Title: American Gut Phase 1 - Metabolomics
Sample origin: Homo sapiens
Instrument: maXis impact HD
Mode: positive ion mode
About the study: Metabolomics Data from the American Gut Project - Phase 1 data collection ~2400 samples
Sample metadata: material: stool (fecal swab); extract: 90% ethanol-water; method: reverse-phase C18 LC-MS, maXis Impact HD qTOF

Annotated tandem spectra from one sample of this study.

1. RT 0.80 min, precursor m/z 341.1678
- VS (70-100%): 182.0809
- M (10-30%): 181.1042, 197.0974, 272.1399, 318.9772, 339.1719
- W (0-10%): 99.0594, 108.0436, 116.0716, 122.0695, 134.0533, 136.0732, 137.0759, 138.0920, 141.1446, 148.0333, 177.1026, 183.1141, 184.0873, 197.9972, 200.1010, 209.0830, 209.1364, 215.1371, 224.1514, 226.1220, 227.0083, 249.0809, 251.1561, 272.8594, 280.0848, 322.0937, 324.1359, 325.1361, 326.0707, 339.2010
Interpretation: The ion is C14H26N2NaO6+. This ion alone may not settle the call. Confidence 0.96.
Peaks:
116.0716 C5H10NO2+
136.0732 C6H11NNaO+
138.0920 C8H12NO+
177.1026 C10H13N2O+
182.0809 C9H12NO3+
215.1371 C8H20N2NaO3+

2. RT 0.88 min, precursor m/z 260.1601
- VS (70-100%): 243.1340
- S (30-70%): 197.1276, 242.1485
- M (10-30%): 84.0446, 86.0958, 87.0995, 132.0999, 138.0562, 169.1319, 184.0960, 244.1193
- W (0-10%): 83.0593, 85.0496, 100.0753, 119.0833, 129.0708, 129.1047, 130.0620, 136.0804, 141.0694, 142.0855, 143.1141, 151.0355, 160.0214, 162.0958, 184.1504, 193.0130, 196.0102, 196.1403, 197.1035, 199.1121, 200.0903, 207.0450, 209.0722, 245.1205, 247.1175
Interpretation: The ion is C11H22N3O4+. Class: Carboxylic acids and derivatives. Confidence 0.99.
Peaks:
84.0446 C4H6NO+
86.0958 C5H12N+
100.0753 C5H10NO+
129.0708 C10H9+
130.0620 C4H8N3O2+
138.0562 C7H8NO2+
243.1340 C11H19N2O4+

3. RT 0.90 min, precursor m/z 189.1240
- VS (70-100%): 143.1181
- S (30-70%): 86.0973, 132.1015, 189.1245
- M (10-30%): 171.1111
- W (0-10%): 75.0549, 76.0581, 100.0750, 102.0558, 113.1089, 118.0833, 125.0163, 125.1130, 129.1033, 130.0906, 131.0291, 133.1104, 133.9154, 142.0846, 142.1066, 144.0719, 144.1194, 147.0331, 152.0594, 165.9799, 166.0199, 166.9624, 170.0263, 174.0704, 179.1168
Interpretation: C8H17N2O3+; most likely C8H16N2O3 as [M+H]+. No structure assigned. Class: Carboxylic acids and derivatives. Confidence 0.98.
Chance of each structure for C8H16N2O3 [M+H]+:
Gly-Ile, CCC(C)C(NC(=O)CN)C(=O)O, p=0.17
not listed, p=0.83
Peaks:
86.0973 C5H12N+
102.0558 C4H8NO2+
132.1015 C6H14NO2+
143.1181 C7H15N2O+
189.1245 C8H17N2O3+ (precursor)

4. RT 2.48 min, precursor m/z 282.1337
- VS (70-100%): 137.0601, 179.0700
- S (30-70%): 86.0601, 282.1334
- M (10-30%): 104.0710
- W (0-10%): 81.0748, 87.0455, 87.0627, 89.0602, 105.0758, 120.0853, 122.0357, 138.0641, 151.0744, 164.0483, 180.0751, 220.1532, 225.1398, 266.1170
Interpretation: C14H20NO5+; most likely C14H19NO5 as [M+H]+. No structure assigned. Confidence 0.99.
Chance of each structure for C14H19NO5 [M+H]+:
COc1cc(CCC(=O)NCCCC(=O)O)ccc1O, p=0.48
not listed, p=0.52
Peaks:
86.0601 C4H8NO+
104.0710 C4H10NO2+
137.0601 C8H9O2+
179.0700 C10H11O3+
282.1334 C14H20NO5+ (precursor)

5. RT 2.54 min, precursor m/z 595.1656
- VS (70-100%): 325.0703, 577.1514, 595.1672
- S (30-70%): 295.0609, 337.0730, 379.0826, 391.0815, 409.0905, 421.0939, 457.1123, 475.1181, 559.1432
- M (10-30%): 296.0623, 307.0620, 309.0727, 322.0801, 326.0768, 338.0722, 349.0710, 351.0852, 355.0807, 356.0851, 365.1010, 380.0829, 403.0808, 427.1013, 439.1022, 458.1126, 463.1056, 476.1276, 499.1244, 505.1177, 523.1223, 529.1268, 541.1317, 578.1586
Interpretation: Neutral formula C27H30O15 ([M+H]+); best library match Vicenin 2, SMILES O=c1cc(-c2ccc(O)cc2)oc2c(C3OC(CO)C(O)C(O)C3O)c(O)c(C3OC(CO)C(O)C(O)C3O)c(O)c12. Class: Phenylpropanoids and polyketides / Flavonoids.
Peaks:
295.0609 C17H11O5+
325.0703 C18H13O6+
355.0807 C19H15O7+
457.1123 C23H21O10+
499.1244 C25H23O11+
595.1672 C27H31O15+ (precursor)

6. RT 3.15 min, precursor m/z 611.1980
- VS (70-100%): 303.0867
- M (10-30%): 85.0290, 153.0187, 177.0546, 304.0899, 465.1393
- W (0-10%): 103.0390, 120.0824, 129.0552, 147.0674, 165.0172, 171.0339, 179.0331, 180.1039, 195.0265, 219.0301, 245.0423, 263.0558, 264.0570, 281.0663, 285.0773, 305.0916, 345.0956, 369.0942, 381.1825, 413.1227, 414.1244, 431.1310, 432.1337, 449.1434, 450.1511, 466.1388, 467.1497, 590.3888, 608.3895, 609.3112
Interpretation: [M+H]+, C28H34O15, COc1ccc(C2CC(=O)c3c(O)cc(OC4OC(COC5OC(C)C(O)C(O)C5O)C(O)C(O)C4O)cc3O2)cc1O, Hesperidin [level 2] Ambiguous: 7-[(2-O-alpha-L-Rhamnopyranosyl-beta-D-glucopyranosyl)oxy]-4',5-dihydroxy-3'-methoxyflavanone (COc1cc(C2CC(=O)c3c(O)cc(OC4OC(CO)C(O)C(O)C4OC4OC(C)C(O)C(O)C4O)cc3O2)ccc1O) fits too. Compound class: Phenylpropanoids and polyketides / Flavonoids.
Peaks:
85.0290 C4H5O2+
129.0552 C6H9O3+
153.0187 C7H5O4+
177.0546 C10H9O3+
219.0301 C11H7O5+
263.0558 C13H11O6+
303.0867 C16H15O6+
413.1227 C22H21O8+
465.1393 C22H25O11+

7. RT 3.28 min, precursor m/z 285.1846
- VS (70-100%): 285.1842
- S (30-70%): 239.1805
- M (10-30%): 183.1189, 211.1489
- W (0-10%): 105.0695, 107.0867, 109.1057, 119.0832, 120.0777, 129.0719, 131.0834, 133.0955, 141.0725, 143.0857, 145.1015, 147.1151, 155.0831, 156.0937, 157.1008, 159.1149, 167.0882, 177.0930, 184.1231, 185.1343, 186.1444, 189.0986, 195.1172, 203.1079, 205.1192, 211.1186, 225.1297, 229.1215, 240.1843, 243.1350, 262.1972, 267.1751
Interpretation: The ion is C19H25O2+. Confidence 0.97.
Peaks:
105.0695 C8H9+
107.0867 C8H11+
143.0857 C11H11+
145.1015 C11H13+
157.1008 C12H13+
195.1172 C15H15+
203.1079 C13H15O2+
211.1489 C16H19+
239.1805 C18H23+
267.1751 C19H23O+
285.1842 C19H25O2+ (precursor)

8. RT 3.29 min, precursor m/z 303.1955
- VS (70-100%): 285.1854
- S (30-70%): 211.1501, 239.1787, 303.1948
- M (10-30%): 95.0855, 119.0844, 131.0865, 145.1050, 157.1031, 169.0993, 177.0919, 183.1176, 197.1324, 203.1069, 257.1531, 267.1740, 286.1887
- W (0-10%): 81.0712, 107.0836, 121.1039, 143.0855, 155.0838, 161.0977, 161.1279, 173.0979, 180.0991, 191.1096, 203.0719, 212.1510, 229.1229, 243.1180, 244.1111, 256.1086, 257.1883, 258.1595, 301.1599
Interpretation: The ion is C19H27O3+. Confidence 1.00.
Peaks:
95.0855 C7H11+
131.0865 C10H11+
143.0855 C11H11+
177.0919 C11H13O2+
183.1176 C14H15+
197.1324 C15H17+
203.1069 C13H15O2+
229.1229 C15H17O2+
267.1740 C19H23O+
285.1854 C19H25O2+
303.1948 C19H27O3+ (precursor)

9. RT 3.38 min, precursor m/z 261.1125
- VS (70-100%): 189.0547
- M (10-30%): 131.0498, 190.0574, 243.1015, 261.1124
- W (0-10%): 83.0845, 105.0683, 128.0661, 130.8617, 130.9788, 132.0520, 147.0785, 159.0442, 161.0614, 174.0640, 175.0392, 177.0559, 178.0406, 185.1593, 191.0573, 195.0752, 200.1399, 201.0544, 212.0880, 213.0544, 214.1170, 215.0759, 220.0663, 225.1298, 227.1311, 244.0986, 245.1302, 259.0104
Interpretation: The ion is C15H17O4+. Class: Coumarins and derivatives. Confidence 1.00.
Chance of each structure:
Meranzin, COc1ccc2ccc(=O)oc2c1CC(O)C(C)(C)O as [M+H-H2O]+, p=0.30
Isomeranzin, COc1ccc2ccc(=O)oc2c1CC(=O)C(C)C as [M+H]+, p=0.16
Meranzin, COc1ccc2ccc(=O)oc2c1CC1OC1(C)C as [M+H]+, p=0.14
not listed, p=0.40
Peaks:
131.0498 C9H7O+
159.0442 C10H7O2+
189.0547 C11H9O3+
243.1015 C15H15O3+
261.1124 C15H17O4+ (precursor)

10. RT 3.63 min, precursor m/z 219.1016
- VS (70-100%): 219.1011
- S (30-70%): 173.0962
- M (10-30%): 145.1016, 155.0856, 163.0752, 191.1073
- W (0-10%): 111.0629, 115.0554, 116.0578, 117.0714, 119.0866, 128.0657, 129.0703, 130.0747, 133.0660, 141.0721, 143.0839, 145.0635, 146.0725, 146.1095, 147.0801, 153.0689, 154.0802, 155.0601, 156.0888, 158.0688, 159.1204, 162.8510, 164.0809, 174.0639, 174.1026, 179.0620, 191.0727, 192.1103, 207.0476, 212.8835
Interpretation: C13H15O3+; most likely C13H14O3 as [M+H]+. No structure assigned. Confidence 0.96.
Chance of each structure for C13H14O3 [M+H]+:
2-(2-methyl-3-oxo-1,2-dihydroinden-5-yl)propanoic acid, CC1Cc2ccc(C(C)C(=O)O)cc2C1=O, p=0.12
not listed, p=0.88
Peaks:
115.0554 C9H7+
119.0866 C9H11+
129.0703 C10H9+
145.1016 C11H13+
146.0725 C10H10O+•
155.0856 C12H11+
163.0752 C10H11O2+
173.0962 C12H13O+
191.1073 C12H15O2+
219.1011 C13H15O3+ (precursor)

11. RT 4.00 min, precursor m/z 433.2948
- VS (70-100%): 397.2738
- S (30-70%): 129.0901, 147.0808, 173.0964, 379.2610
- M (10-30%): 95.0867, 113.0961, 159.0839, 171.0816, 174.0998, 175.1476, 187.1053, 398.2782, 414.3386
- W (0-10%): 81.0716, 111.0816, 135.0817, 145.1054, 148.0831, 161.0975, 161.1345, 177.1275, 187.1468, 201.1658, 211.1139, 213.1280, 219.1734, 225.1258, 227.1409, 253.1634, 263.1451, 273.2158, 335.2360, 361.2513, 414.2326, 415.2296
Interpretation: The ion is C26H41O5+. Confidence 0.98.
Peaks:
95.0867 C7H11+
111.0816 C7H11O+
113.0961 C7H13O+
135.0817 C9H11O+
147.0808 C10H11O+
171.0816 C12H11O+
173.0964 C12H13O+
175.1476 C13H19+
177.1275 C12H17O+
213.1280 C15H17O+
397.2738 C26H37O3+

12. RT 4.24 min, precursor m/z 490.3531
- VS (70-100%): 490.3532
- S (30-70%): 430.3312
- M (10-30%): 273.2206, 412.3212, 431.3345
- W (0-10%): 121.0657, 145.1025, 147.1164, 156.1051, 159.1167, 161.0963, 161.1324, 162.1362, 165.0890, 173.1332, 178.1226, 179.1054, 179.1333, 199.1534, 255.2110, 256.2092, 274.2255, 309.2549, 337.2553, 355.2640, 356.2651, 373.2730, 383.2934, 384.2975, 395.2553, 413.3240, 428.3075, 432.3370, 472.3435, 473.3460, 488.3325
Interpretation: C29H48NO5+; most likely C29H47NO5 as [M+H]+. No structure assigned. Class: Steroids and steroid derivatives. Confidence 0.93.
Chance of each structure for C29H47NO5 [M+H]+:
CC(=O)OC1CC(CO)CNC12OC1CC3C4CCC5CC(O)CCC5(C)C4CCC3(C)C1C2C (in silico), p=0.15
CC(=O)OC1CCC2(C)C(CCC3C2CCC2(C)C3CC3OC4(NCC(CO)CC4O)C(C)C32)C1 (in silico), p=0.03
not listed, p=0.82
Peaks:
121.0657 C8H9O+
159.1167 C12H15+
161.0963 C11H13O+
161.1324 C12H17+
178.1226 C11H16NO+
255.2110 C19H27+
355.2640 C24H35O2+
412.3212 C27H42NO2+
430.3312 C27H44NO3+
472.3435 C29H46NO4+
490.3532 C29H48NO5+ (precursor)

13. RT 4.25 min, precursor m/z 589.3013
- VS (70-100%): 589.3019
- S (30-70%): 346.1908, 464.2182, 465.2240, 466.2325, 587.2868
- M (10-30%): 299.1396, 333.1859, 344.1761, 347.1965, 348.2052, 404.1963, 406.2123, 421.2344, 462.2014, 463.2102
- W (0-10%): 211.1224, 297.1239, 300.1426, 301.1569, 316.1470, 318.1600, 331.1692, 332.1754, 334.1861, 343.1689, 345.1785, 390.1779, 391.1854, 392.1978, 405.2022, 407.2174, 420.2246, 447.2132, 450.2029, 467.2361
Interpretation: C33H41N4O6+; most likely C33H40N4O6 as [M+H]+. No structure assigned. Class: Tetrapyrroles and derivatives. Confidence 0.98.
Chance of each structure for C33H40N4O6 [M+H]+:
CC=C1C(=Cc2[nH]c(C=C3N=C(CC4NC(=O)C(CC)=C4C)C(C)=C3CCC(=O)O)c(CCC(=O)O)c2C)NC(=O)C1C (in silico), p=0.11
not listed, p=0.89
Peaks:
297.1239 C17H17N2O3+
299.1396 C17H19N2O3+
318.1600 C20H20N3O+
331.1692 C23H23O2+
332.1754 C21H22N3O+
333.1859 C23H25O2+
344.1761 C22H22N3O+
346.1908 C22H24N3O+
348.2052 C19H28N2O4+•
392.1978 C23H26N3O3+
404.1963 C24H26N3O3+
405.2022 C21H29N2O6+
406.2123 C24H28N3O3+
421.2344 C22H33N2O6+
450.2029 C25H28N3O5+
463.2102 C26H29N3O5+•
464.2182 C26H30N3O5+
589.3019 C33H41N4O6+ (precursor)

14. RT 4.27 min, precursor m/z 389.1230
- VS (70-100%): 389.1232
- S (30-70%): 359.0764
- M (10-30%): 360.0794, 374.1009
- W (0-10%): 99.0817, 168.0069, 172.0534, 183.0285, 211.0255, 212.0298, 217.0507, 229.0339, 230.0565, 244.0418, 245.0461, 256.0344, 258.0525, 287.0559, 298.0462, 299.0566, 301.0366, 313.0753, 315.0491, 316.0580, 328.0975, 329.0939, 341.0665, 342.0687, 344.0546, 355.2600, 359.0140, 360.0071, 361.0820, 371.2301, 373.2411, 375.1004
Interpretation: C20H21O8+; most likely C20H20O8 as [M+H]+. No structure assigned. Class: Flavonoids. Confidence 0.98.
Peaks:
183.0285 C8H7O5+
287.0559 C15H11O6+
299.0566 C16H11O6+
341.0665 C18H13O7+
359.0764 C18H15O8+
374.1009 C19H18O8+•
389.1232 C20H21O8+ (precursor)

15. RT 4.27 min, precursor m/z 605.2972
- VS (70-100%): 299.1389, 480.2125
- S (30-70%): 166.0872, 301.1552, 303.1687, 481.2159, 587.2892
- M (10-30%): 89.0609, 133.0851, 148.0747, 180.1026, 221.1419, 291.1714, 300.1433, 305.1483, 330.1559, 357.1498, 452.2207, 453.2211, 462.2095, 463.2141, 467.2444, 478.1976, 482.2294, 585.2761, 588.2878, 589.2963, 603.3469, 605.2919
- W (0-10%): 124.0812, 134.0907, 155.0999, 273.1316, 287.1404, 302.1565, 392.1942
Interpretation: C33H41N4O7+; most likely C33H40N4O7 as [M+H]+. No structure assigned. Class: Tetrapyrroles and derivatives. Confidence 0.93.
Peaks:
148.0747 C7H8N4+•
166.0872 C9H12NO2+
180.1026 C10H14NO2+
221.1419 C13H19NO2+•
287.1404 C16H19N2O3+
291.1714 C16H23N2O3+
299.1389 C17H19N2O3+
301.1552 C17H21N2O3+
330.1559 C15H24NO7+
357.1498 C24H21O3+
453.2211 C32H27N3+•
463.2141 C28H31O6+
478.1976 C26H28N3O6+
480.2125 C26H30N3O6+
482.2294 C26H32N3O6+
587.2892 C33H39N4O6+
605.2919 C33H41N4O7+ (precursor)

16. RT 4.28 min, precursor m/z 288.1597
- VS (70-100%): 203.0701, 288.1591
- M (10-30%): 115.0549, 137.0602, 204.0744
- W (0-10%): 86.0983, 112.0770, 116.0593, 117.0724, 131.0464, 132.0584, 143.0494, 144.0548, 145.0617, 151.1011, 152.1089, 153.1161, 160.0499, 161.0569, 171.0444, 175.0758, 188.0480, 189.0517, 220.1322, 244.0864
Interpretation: The ion is C17H22NO3+. Class: Phenols. Confidence 1.00.
Peaks:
115.0549 C9H7+
137.0602 C8H9O2+
143.0494 C10H7O+
171.0444 C11H7O2+
175.0758 C11H11O2+
203.0701 C12H11O3+
288.1591 C17H22NO3+ (precursor)

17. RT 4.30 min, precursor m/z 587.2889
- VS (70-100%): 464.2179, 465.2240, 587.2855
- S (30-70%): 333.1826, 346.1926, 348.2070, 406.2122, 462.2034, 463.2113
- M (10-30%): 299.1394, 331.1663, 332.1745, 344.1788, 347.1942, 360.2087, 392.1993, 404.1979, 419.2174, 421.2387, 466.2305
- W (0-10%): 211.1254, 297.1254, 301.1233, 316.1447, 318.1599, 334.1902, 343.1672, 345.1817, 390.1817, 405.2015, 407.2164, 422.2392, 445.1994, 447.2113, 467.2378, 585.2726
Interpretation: C33H39N4O6+; most likely C33H38N4O6 as [M+H]+. No structure assigned. Class: Tetrapyrroles and derivatives. Confidence 0.93.
Chance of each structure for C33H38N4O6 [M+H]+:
C=CC1=C(C)C(Cc2[nH]c(C=c3[nH]c(=CC4=NC(=O)C(C)C4=CC)c(C)c3CCC(=O)O)c(CCC(=O)O)c2C)NC1=O, p=0.30
not listed, p=0.70
Peaks:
299.1394 C17H19N2O3+
301.1233 C21H17O2+
316.1447 C20H18N3O+
318.1599 C20H20N3O+
331.1663 C18H23N2O4+
332.1745 C18H24N2O4+•
333.1826 C18H25N2O4+
343.1672 C19H23N2O4+
344.1788 C24H24O2+•
346.1926 C22H24N3O+
348.2070 C22H26N3O+
360.2087 C23H26N3O+
390.1817 C23H24N3O3+
404.1979 C24H26N3O3+
406.2122 C24H28N3O3+
419.2174 C22H31N2O6+
462.2034 C26H28N3O5+
464.2179 C26H30N3O5+
587.2855 C33H39N4O6+ (precursor)

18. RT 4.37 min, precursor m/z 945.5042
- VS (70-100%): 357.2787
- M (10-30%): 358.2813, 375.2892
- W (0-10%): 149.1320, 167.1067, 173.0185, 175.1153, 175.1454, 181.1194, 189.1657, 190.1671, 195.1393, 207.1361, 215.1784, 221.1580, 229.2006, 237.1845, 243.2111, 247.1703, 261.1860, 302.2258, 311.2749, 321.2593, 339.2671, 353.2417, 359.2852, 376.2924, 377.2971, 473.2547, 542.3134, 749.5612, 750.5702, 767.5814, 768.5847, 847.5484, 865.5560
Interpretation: The ion is C48H81O14S2+. Class: Steroids and steroid derivatives. Confidence 0.99.
Chance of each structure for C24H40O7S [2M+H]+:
Ursodeoxycholic acid 3-sulfate, CC(CCC(=O)O)C1CCC2C3C(O)CC4CC(OS(=O)(=O)O)CCC4(C)C3CCC12C, p=0.13
CC(CCC(=O)O)C1CCC2C3CCC4CC(OS(=O)(=O)O)CCC4(C)C3CC(O)C12C, p=0.12
deoxycholic acid 12-sulfate, CC(CCC(=O)O)C1CCC2C3CCC4CC(O)CCC4(C)C3CC(OS(=O)(=O)O)C12C, p=0.06
Chenodeoxycholic acid sulfate, CC(CCC(=O)O)C1CCC2C3C(OS(=O)(=O)O)CC4CC(O)CCC4(C)C3CCC12C, p=0.04
not listed, p=0.65
Peaks:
195.1393 C12H19O2+
357.2787 C24H37O2+
375.2892 C24H39O3+
